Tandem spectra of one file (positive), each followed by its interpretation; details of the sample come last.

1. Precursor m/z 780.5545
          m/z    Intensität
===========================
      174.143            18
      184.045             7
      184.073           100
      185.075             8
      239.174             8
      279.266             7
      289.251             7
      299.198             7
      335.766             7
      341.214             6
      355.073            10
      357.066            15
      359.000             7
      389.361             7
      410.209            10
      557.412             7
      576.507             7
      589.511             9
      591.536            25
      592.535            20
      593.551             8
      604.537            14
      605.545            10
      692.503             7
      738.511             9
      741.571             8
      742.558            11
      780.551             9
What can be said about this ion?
Level 3: PC 36:5 | C44H78NO8P | [M+H]+. Only the total of carbons and double bonds is known. Retention time: 10.6 min.
Fragment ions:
  184.073 = C5H15NO4P+
  289.251 = C20H33O+
  299.198 = C13H32O5P+
  389.361 = C23H49O4+
  557.412 = C35H58O3P+
  591.536 = C38H71O4+
  593.551 = C38H73O4+
  692.503 = C40H71NO6P+ (C4H8O2 lost)
  780.551 = C44H79NO8P+ precursor

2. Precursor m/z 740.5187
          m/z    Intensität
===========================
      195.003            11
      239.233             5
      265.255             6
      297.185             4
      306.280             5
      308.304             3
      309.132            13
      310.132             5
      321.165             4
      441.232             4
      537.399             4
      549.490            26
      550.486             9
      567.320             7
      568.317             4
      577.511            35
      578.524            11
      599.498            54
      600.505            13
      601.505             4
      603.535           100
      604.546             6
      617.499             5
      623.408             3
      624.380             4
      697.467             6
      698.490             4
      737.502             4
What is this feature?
Lipid: PE 36:4 (C41H74NO8P, [M+H]+). Only the total of carbons and double bonds is known. Retention time: 10.7 min.
Fragment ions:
  297.185 = C20H25O2+
  306.280 = C20H36NO+
  603.535 = C39H71O4+

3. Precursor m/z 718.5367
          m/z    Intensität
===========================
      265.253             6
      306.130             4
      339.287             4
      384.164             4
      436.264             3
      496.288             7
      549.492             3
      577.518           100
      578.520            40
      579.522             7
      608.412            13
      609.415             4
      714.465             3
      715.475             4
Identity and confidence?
Level 3: PE 34:1 | C39H76NO8P | [M+H]+. Retention time: 10.9 min.
Fragment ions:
  265.253 = C18H33O+
  577.518 = C37H69O4+

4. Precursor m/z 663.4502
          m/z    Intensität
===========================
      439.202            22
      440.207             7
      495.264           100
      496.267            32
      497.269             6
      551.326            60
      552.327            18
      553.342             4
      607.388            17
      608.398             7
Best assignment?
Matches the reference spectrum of Tris(2,4-di-tert-butylphenyl)phosphate. Formula C42H63O4P, ion [M+H]+, structure c1(C(C)(C)C)cc(C(C)(C)C)ccc1OP(=O)(Oc1ccc(C(C)(C)C)cc1C(C)(C)C)Oc1ccc(C(C)(C)C)cc1C(C)(C)C. Stereochemistry is not determined. Retention time: 11.3 min.
Fragment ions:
  439.202 = C26H32O4P+
  495.264 = C30H40O4P+
  551.326 = C34H48O4P+
  607.388 = C38H56O4P+ (C4H8 lost)

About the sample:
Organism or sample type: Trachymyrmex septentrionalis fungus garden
MS platform: maXis
Method: C18 reversed phase, ESI, maXis Q-TOF
Material: fungus garden
Extract: dichloromethane/methanol
Project: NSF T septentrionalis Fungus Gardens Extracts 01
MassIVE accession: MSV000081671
